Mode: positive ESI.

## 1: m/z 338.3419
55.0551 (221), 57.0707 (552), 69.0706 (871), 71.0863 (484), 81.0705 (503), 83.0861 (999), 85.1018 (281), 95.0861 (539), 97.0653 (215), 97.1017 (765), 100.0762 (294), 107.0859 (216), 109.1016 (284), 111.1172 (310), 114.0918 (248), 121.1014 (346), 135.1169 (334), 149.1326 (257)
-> FA 22:1 amide, C22H43NO, [M+H]+ (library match). Eluted at 1796 s.
Annotated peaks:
149.1326 C11H17+
135.1169 C10H15+
121.1014 C9H13+
114.0918 C6H12NO+
111.1172 C8H15+
109.1016 C8H13+
107.0859 C8H11+
100.0762 C5H10NO+
97.1017 C7H13+
97.0653 C6H9O+
95.0861 C7H11+
85.1018 C6H13+
83.0861 C6H11+
81.0705 C6H9+
71.0863 C5H11+
69.0706 C5H9+
57.0707 C4H9+
55.0551 C4H7+

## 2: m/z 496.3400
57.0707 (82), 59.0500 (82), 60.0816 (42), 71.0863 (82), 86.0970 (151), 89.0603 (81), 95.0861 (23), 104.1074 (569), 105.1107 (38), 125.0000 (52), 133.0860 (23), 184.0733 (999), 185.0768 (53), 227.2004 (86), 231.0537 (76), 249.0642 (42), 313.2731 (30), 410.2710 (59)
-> lysophosphatidylcholine; LPC 16:0; C24H50NO7P; [M+H]+. Branching and the place of the chain on the backbone are not determined. Eluted at 1833 s.
Annotated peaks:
184.0733 C5H15NO4P+
125.0000 C2H6O4P+
104.1074 C5H14NO+
86.0970 C5H12N+
71.0863 C5H11+
60.0816 C3H10N+
59.0500 C3H7O+
57.0707 C4H9+

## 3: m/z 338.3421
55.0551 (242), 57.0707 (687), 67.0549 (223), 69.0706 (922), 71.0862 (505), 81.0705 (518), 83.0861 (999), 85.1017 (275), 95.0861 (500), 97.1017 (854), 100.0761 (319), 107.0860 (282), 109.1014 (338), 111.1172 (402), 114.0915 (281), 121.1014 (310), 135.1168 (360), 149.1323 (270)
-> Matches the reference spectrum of FA 22:1 amide: C22H43NO, ion [M+H]+. Eluted at 1818 s.
Annotated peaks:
149.1323 C11H17+
135.1168 C10H15+
121.1014 C9H13+
114.0915 C6H12NO+
111.1172 C8H15+
109.1014 C8H13+
107.0860 C8H11+
100.0761 C5H10NO+
97.1017 C7H13+
95.0861 C7H11+
85.1017 C6H13+
83.0861 C6H11+
81.0705 C6H9+
71.0862 C5H11+
69.0706 C5H9+
67.0549 C5H7+
57.0707 C4H9+
55.0551 C4H7+

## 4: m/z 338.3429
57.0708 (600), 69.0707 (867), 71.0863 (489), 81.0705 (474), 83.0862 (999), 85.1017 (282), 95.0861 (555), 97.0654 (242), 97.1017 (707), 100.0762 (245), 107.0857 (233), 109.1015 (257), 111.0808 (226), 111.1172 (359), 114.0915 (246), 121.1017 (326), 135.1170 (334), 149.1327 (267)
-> [M+H]+ of FA 22:1 amide, C22H43NO; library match, given at the level the spectrum supports. Eluted at 1753 s.
Annotated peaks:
149.1327 C11H17+
135.1170 C10H15+
121.1017 C9H13+
114.0915 C6H12NO+
111.1172 C8H15+
111.0808 C7H11O+
109.1015 C8H13+
107.0857 C8H11+
100.0762 C5H10NO+
97.1017 C7H13+
97.0654 C6H9O+
95.0861 C7H11+
85.1017 C6H13+
83.0862 C6H11+
81.0705 C6H9+
71.0863 C5H11+
69.0707 C5H9+
57.0708 C4H9+

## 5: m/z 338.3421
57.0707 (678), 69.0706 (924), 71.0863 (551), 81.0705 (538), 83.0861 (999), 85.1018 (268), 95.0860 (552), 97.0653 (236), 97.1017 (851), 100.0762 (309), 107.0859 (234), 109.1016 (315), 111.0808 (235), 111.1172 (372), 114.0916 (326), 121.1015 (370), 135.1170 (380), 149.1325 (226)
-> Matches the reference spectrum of FA 22:1 amide: C22H43NO, ion [M+H]+. The chain is known only by its carbons and double bonds. Eluted at 1785 s.
Annotated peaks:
149.1325 C11H17+
135.1170 C10H15+
121.1015 C9H13+
114.0916 C6H12NO+
111.1172 C8H15+
111.0808 C7H11O+
109.1016 C8H13+
107.0859 C8H11+
100.0762 C5H10NO+
97.1017 C7H13+
97.0653 C6H9O+
95.0860 C7H11+
85.1018 C6H13+
83.0861 C6H11+
81.0705 C6H9+
71.0863 C5H11+
69.0706 C5H9+
57.0707 C4H9+

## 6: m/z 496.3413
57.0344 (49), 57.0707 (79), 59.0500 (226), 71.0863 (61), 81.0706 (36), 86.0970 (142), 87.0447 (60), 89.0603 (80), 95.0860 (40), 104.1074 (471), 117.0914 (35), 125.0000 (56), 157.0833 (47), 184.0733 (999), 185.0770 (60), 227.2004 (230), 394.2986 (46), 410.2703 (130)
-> Fragments are those of a lysophosphatidylcholine. Mass fits LPC 16:0, C24H50NO7P, as [M+H]+. Eluted at 1790 s.
Annotated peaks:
184.0733 C5H15NO4P+
125.0000 C2H6O4P+
104.1074 C5H14NO+
87.0447 C4H7O2+
86.0970 C5H12N+
71.0863 C5H11+
59.0500 C3H7O+
57.0707 C4H9+
57.0344 C3H5O+

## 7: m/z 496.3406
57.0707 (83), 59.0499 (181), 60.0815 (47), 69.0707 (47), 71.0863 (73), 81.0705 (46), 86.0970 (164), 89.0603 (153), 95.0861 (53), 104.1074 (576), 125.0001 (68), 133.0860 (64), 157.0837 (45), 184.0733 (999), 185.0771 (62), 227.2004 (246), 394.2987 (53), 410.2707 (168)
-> LPC 16:0, C24H50NO7P, [M+H]+; lysophosphatidylcholine by its class-specific fragments. Eluted at 1822 s.
Annotated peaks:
184.0733 C5H15NO4P+
125.0001 C2H6O4P+
104.1074 C5H14NO+
95.0861 C7H11+
86.0970 C5H12N+
81.0705 C6H9+
71.0863 C5H11+
69.0707 C5H9+
60.0815 C3H10N+
59.0499 C3H7O+
57.0707 C4H9+

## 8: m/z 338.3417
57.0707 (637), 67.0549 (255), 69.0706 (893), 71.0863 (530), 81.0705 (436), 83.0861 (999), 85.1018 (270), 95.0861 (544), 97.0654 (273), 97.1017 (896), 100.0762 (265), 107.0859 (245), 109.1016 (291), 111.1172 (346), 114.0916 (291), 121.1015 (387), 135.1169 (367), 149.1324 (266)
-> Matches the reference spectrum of FA 22:1 amide: C22H43NO, ion [M+H]+. Eluted at 1828 s.
Annotated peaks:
149.1324 C11H17+
135.1169 C10H15+
121.1015 C9H13+
114.0916 C6H12NO+
111.1172 C8H15+
109.1016 C8H13+
107.0859 C8H11+
100.0762 C5H10NO+
97.1017 C7H13+
97.0654 C6H9O+
95.0861 C7H11+
85.1018 C6H13+
83.0861 C6H11+
81.0705 C6H9+
71.0863 C5H11+
69.0706 C5H9+
67.0549 C5H7+
57.0707 C4H9+

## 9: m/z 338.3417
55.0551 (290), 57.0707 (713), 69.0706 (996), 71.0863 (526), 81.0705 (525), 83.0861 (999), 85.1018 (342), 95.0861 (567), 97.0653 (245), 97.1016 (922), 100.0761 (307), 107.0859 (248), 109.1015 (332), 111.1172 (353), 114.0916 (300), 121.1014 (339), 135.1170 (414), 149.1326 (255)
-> FA 22:1 amide, C22H43NO, [M+H]+ (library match). Eluted at 1807 s.
Annotated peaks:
149.1326 C11H17+
135.1170 C10H15+
121.1014 C9H13+
114.0916 C6H12NO+
111.1172 C8H15+
109.1015 C8H13+
107.0859 C8H11+
100.0761 C5H10NO+
97.1016 C7H13+
97.0653 C6H9O+
95.0861 C7H11+
85.1018 C6H13+
83.0861 C6H11+
81.0705 C6H9+
71.0863 C5H11+
69.0706 C5H9+
57.0707 C4H9+
55.0551 C4H7+

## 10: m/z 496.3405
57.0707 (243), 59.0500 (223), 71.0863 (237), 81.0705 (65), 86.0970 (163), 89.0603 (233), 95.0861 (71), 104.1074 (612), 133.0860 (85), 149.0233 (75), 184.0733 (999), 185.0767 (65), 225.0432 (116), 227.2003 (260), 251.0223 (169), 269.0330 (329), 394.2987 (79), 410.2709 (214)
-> LPC 16:0, C24H50NO7P, [M+H]+; lysophosphatidylcholine by its class-specific fragments. Branching and the place of the chain on the backbone are not determined. Eluted at 1844 s.
Annotated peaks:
184.0733 C5H15NO4P+
149.0233 C8H5O3+
104.1074 C5H14NO+
95.0861 C7H11+
86.0970 C5H12N+
81.0705 C6H9+
71.0863 C5H11+
59.0500 C3H7O+
57.0707 C4H9+

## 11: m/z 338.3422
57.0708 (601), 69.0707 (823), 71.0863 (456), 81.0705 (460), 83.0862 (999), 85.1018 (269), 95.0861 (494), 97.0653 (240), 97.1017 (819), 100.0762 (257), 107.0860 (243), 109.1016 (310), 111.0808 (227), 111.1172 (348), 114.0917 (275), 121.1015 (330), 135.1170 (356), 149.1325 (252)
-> [M+H]+ of FA 22:1 amide, C22H43NO; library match, given at the level the spectrum supports. The chain is known only by its carbons and double bonds. Eluted at 1764 s.
Annotated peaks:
149.1325 C11H17+
135.1170 C10H15+
121.1015 C9H13+
114.0917 C6H12NO+
111.1172 C8H15+
111.0808 C7H11O+
109.1016 C8H13+
107.0860 C8H11+
100.0762 C5H10NO+
97.1017 C7H13+
97.0653 C6H9O+
95.0861 C7H11+
85.1018 C6H13+
83.0862 C6H11+
81.0705 C6H9+
71.0863 C5H11+
69.0707 C5H9+
57.0708 C4H9+

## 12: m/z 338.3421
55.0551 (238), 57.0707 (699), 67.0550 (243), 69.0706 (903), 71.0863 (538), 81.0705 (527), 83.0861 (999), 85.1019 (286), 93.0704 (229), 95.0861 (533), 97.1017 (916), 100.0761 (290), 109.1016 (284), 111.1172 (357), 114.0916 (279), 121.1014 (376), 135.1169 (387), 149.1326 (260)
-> C22H43NO, seen as [M+H]+: FA 22:1 amide. Eluted at 1775 s.
Annotated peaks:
149.1326 C11H17+
135.1169 C10H15+
121.1014 C9H13+
114.0916 C6H12NO+
111.1172 C8H15+
109.1016 C8H13+
100.0761 C5H10NO+
97.1017 C7H13+
95.0861 C7H11+
93.0704 C7H9+
85.1019 C6H13+
83.0861 C6H11+
81.0705 C6H9+
71.0863 C5H11+
69.0706 C5H9+
67.0550 C5H7+
57.0707 C4H9+
55.0551 C4H7+

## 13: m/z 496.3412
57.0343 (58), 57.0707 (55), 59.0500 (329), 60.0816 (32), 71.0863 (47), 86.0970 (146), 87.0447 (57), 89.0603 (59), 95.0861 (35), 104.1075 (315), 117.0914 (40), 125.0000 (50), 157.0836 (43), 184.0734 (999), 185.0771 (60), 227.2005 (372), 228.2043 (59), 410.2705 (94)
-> Fragments are those of a lysophosphatidylcholine. Mass fits LPC 16:0, C24H50NO7P, as [M+H]+. The spectrum gives chain length, not branching or attachment site. Eluted at 1768 s.
Annotated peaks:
227.2005 C14H27O2+
184.0734 C5H15NO4P+
125.0000 C2H6O4P+
104.1075 C5H14NO+
87.0447 C4H7O2+
86.0970 C5H12N+
71.0863 C5H11+
59.0500 C3H7O+
57.0707 C4H9+
57.0343 C3H5O+

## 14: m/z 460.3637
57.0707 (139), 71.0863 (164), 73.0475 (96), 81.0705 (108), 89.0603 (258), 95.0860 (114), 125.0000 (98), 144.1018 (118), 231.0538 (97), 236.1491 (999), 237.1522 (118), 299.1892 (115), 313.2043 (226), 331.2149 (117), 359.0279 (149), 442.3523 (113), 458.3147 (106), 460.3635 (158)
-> Lipid: LDGTS 15:0 (C25H49NO6, [M+H]+). The spectrum gives chain length, not branching or attachment site. Eluted at 1744 s.
Annotated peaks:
460.3635 C25H50NO6+ precursor
144.1018 C7H14NO2+
95.0860 C7H11+
81.0705 C6H9+
71.0863 C5H11+
57.0707 C4H9+

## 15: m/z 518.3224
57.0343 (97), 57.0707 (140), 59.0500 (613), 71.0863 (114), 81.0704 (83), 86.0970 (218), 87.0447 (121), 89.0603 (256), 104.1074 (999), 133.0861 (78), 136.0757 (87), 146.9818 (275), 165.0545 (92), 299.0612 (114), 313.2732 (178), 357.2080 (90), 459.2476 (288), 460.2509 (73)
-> Level 3: C24H50NO7P | [M+Na]+ | LPC 16:0 or isomer. Branching and the place of the chain on the backbone are not determined. Eluted at 1807 s.
Annotated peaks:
146.9818 C2H5NaO4P+
104.1074 C5H14NO+
86.0970 C5H12N+
81.0704 C6H9+
71.0863 C5H11+
57.0707 C4H9+
57.0343 C3H5O+

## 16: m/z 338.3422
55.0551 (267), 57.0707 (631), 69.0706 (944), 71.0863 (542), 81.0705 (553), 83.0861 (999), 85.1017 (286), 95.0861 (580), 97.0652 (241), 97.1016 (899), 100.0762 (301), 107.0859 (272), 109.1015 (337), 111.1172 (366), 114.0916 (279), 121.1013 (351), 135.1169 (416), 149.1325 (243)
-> Lipid FA 22:1 amide (C22H43NO, [M+H]+), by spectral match. Double-bond position and branching are not determined. Eluted at 1849 s.
Annotated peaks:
149.1325 C11H17+
135.1169 C10H15+
121.1013 C9H13+
114.0916 C6H12NO+
111.1172 C8H15+
109.1015 C8H13+
107.0859 C8H11+
100.0762 C5H10NO+
97.1016 C7H13+
97.0652 C6H9O+
95.0861 C7H11+
85.1017 C6H13+
83.0861 C6H11+
81.0705 C6H9+
71.0863 C5H11+
69.0706 C5H9+
57.0707 C4H9+
55.0551 C4H7+

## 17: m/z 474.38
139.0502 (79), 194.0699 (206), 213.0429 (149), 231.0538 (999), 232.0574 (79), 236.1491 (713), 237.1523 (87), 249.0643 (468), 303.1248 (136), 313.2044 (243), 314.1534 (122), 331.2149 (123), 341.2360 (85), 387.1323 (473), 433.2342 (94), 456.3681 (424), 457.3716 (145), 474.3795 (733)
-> [M+H]+ of LDGTS 16:0, C26H51NO6 (rule-based lipid annotation). Eluted at 1833 s.

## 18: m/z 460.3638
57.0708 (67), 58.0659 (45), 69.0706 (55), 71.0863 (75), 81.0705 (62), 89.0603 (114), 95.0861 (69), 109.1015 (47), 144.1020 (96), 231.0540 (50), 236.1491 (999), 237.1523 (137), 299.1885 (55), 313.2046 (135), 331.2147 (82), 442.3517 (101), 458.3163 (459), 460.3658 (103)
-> Fragments are those of a lyso-DGTS or lyso-DGTA betaine lipid. Mass fits LDGTS 15:0, C25H49NO6, as [M+H]+. Branching and the place of the chain on the backbone are not determined. Eluted at 1774 s.
Annotated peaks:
460.3658 C25H50NO6+ precursor
144.1020 C7H14NO2+
109.1015 C8H13+
95.0861 C7H11+
81.0705 C6H9+
71.0863 C5H11+
69.0706 C5H9+
58.0659 C3H8N+
57.0708 C4H9+

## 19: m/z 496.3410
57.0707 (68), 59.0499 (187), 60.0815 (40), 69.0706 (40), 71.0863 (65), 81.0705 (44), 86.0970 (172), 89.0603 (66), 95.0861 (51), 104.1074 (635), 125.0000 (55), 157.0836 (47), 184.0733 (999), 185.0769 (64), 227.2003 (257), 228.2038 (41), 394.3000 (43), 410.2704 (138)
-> Level 3: LPC 16:0 | C24H50NO7P | [M+H]+. Eluted at 1800 s.
Annotated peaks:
184.0733 C5H15NO4P+
125.0000 C2H6O4P+
104.1074 C5H14NO+
95.0861 C7H11+
86.0970 C5H12N+
81.0705 C6H9+
71.0863 C5H11+
60.0815 C3H10N+
59.0499 C3H7O+
57.0707 C4H9+

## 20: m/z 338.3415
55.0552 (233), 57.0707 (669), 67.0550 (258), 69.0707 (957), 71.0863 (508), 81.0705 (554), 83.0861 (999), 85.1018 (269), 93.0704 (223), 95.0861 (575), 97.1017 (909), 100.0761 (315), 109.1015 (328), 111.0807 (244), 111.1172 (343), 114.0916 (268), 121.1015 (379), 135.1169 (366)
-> [M+H]+ of FA 22:1 amide, C22H43NO; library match, given at the level the spectrum supports. The chain is known only by its carbons and double bonds. Eluted at 1839 s.
Annotated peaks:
135.1169 C10H15+
121.1015 C9H13+
114.0916 C6H12NO+
111.1172 C8H15+
111.0807 C7H11O+
109.1015 C8H13+
100.0761 C5H10NO+
97.1017 C7H13+
95.0861 C7H11+
93.0704 C7H9+
85.1018 C6H13+
83.0861 C6H11+
81.0705 C6H9+
71.0863 C5H11+
69.0707 C5H9+
67.0550 C5H7+
57.0707 C4H9+
55.0552 C4H7+

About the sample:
Source: Theonella swinhoei
Acquired on: Q Exactive
Preparation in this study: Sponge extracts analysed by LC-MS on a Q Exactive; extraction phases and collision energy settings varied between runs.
Dataset: Theonella swinhoei (white chemotype)
